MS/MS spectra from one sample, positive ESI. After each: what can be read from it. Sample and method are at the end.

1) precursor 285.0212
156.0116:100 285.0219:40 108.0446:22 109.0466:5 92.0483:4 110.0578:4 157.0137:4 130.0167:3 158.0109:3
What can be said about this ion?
Neutral formula C10H9ClN4O2S ([M+H]+); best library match Sulfachloropyridazine, SMILES Nc1ccc(S(=O)(=O)Nc2ccc(Cl)nn2)cc1. The spectrum does not separate it from Sulfaclozine (Nc1ccc(S(=O)(=O)Nc2cncc(Cl)n2)cc1). RT 151 s.
Peaks: 92.0483 = C6H6N+; 108.0446 = C6H6NO+; 130.0167 = C4H5ClN3+; 156.0116 = C6H6NO2S+; 285.0219 = C10H10ClN4O2S+ (precursor)

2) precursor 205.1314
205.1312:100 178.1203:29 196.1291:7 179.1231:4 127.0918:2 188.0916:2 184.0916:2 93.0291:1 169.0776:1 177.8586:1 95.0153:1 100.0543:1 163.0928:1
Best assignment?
The ion is C10H18N2NaO+. Estimated probability 0.94. RT 168 s.
Peaks: 178.1203 = C9H17NNaO+ (loss of HCN); 205.1312 = C10H18N2NaO+ (precursor)

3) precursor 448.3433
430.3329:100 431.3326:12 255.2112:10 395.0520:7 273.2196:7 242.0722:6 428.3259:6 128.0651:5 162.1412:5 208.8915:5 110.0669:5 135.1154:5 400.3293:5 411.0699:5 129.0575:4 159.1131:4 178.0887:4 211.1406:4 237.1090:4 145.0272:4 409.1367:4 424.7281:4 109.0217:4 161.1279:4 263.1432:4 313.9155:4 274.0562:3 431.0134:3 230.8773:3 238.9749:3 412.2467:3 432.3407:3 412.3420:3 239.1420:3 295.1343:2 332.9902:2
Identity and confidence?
The ion is C27H46NO4+. Class: Steroids and steroid derivatives. Estimated probability 0.97. RT 176 s.
Peaks: 255.2112 = C19H27+; 273.2196 = C19H29O+; 430.3329 = C27H44NO3+ (loss of H2O)

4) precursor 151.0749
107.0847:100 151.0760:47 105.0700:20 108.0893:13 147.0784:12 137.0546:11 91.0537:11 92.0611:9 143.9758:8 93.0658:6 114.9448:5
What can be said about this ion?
Likely formula C9H10O2 ([M+H]+, ion C9H11O2+). Estimated probability 0.93. RT 185 s.
Peaks: 91.0537 = C7H7+ (loss of C2H4O2); 105.0700 = C8H9+ (loss of CH2O2); 107.0847 = C8H11+ (loss of CO2); 151.0760 = C9H11O2+ (precursor)
Structure candidates for C9H10O2 [M+H]+, most likely first: 22% 3,4-Dimethylbenzoic acid, Cc1ccc(C(=O)O)cc1C; 9% Hydrocinnamic acid, O=C(O)CCc1ccccc1; 8% 3,5-dimethylbenzoic acid, Cc1cc(C)cc(C(=O)O)c1; 7% 2,3-dimethylbenzoic acid, Cc1cccc(C(=O)O)c1C; 5% 2,4-dimethylbenzoic acid, Cc1ccc(C(=O)O)c(C)c1; 49% none of these

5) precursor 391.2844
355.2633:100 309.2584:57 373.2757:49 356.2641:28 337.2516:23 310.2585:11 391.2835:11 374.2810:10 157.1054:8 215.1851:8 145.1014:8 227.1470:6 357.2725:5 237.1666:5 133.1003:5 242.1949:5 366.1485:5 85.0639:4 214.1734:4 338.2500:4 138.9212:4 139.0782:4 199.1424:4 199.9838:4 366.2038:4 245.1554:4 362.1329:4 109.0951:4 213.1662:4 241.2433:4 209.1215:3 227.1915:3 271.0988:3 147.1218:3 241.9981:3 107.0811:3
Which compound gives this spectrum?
Level 3: C24H38O4 | [M+H]+ | 12-Ketolithocholic acid or isomer | CC(CCC(=O)O)C1CCC2C3CCC4CC(O)CCC4(C)C3CC(=O)C12C. RT 233 s.
Peaks: 145.1014 = C11H13+; 309.2584 = C23H33+ (loss of CH6O4); 337.2516 = C24H33O+ (loss of 3 H2O); 355.2633 = C24H35O2+ (loss of 2 H2O); 373.2757 = C24H37O3+ (loss of H2O); 391.2835 = C24H39O4+ (precursor)

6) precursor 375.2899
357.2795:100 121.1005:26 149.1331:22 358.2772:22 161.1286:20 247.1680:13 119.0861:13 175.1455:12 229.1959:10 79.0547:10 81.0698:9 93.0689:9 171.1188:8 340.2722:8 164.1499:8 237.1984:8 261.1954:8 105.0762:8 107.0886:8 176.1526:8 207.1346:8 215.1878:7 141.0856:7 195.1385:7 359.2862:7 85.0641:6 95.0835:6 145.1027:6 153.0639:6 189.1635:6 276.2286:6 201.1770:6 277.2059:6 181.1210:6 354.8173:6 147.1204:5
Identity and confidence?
The ion is C24H39O3+. Estimated probability 1.00. RT 251 s.
Peaks: 79.0547 = C6H7+; 81.0698 = C6H9+; 85.0641 = C5H9O+; 93.0689 = C7H9+; 119.0861 = C9H11+; 121.1005 = C9H13+; 149.1331 = C11H17+; 181.1210 = C11H17O2+; 189.1635 = C14H21+; 195.1385 = C12H19O2+; 229.1959 = C17H25+; 247.1680 = C16H23O2+; 357.2795 = C24H37O2+ (loss of H2O)

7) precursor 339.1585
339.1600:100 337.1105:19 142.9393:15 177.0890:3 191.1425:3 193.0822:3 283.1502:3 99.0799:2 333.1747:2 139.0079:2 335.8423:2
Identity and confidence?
No annotation. RT 290 s.

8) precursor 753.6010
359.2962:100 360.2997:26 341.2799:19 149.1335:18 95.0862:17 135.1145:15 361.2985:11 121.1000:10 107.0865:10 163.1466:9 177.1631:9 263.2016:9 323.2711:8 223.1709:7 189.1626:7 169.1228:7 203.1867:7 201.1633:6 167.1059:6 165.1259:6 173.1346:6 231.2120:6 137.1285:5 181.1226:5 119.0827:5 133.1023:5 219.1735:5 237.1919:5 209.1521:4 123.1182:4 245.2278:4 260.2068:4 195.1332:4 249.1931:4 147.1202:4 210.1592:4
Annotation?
The ion is C48H81O6+. Class: Steroids and steroid derivatives. Estimated probability 1.00. RT 311 s.
Peaks: 95.0862 = C7H11+; 107.0865 = C8H11+; 121.1000 = C9H13+; 167.1059 = C10H15O2+; 169.1228 = C10H17O2+; 177.1631 = C13H21+; 181.1226 = C11H17O2+; 189.1626 = C14H21+; 201.1633 = C15H21+; 209.1521 = C13H21O2+; 219.1735 = C15H23O+; 231.2120 = C17H27+; 245.2278 = C18H29+; 263.2016 = C17H27O2+; 323.2711 = C24H35+; 359.2962 = C24H39O2+

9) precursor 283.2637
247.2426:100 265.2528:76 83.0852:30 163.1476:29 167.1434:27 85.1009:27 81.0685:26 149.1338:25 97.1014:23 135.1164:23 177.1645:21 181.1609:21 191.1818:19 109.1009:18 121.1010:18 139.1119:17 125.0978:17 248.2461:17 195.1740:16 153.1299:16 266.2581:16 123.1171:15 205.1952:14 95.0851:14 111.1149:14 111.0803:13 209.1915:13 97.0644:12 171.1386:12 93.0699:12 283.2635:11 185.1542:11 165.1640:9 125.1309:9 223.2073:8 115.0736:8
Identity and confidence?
The ion is C18H35O2+. Estimated probability 1.00. RT 326 s.
Peaks: 83.0852 = C6H11+; 85.1009 = C6H13+; 93.0699 = C7H9+; 95.0851 = C7H11+; 97.0644 = C6H9O+; 97.1014 = C7H13+; 109.1009 = C8H13+; 111.0803 = C7H11O+; 121.1010 = C9H13+; 123.1171 = C9H15+; 135.1164 = C10H15+; 139.1119 = C9H15O+; 165.1640 = C12H21+; 167.1434 = C11H19O+; 171.1386 = C10H19O2+; 185.1542 = C11H21O2+ (loss of C7H14); 195.1740 = C13H23O+ (loss of C5H12O); 205.1952 = C15H25+ (loss of C3H10O2); 247.2426 = C18H31+ (loss of 2 H2O); 265.2528 = C18H33O+ (loss of H2O); 283.2635 = C18H35O2+ (precursor)

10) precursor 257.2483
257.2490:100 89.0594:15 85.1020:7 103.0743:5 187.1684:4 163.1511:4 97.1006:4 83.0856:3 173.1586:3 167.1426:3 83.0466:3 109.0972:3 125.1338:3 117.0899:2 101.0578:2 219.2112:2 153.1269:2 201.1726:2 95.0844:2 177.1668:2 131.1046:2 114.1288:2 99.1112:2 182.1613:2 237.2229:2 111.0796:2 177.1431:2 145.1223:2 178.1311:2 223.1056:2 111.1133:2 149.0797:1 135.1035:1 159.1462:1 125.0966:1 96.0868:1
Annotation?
The ion is C16H33O2+. Estimated probability 0.99. RT 409 s.
Peaks: 83.0856 = C6H11+; 85.1020 = C6H13+; 95.0844 = C7H11+; 97.1006 = C7H13+; 103.0743 = C5H11O2+; 111.0796 = C7H11O+; 117.0899 = C6H13O2+; 125.0966 = C8H13O+; 145.1223 = C8H17O2+; 187.1684 = C11H23O2+ (loss of C5H10); 257.2490 = C16H33O2+ (precursor)
Structure candidates for C16H32O2 [M+H]+, most likely first: 10% Methyl pentadecanoate, CCCCCCCCCCCCCCC(=O)OC; 90% none of these

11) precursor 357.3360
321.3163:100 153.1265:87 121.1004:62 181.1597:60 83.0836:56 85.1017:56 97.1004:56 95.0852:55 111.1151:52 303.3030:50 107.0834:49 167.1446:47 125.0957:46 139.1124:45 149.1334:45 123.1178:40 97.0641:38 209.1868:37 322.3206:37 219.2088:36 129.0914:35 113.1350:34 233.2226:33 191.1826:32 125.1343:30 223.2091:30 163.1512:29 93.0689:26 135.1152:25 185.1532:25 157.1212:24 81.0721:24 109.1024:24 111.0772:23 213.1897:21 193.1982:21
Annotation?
The ion is C22H45O3+. Another ion of the same compound would help confirm this. Estimated probability 0.97. RT 409 s.
Peaks: 85.1017 = C6H13+; 93.0689 = C7H9+; 95.0852 = C7H11+; 97.0641 = C6H9O+; 97.1004 = C7H13+; 121.1004 = C9H13+; 125.0957 = C8H13O+; 129.0914 = C7H13O2+; 139.1124 = C9H15O+; 149.1334 = C11H17+; 153.1265 = C10H17O+; 157.1212 = C9H17O2+; 181.1597 = C12H21O+; 185.1532 = C11H21O2+; 303.3030 = C22H39+ (loss of 3 H2O); 321.3163 = C22H41O+ (loss of 2 H2O)
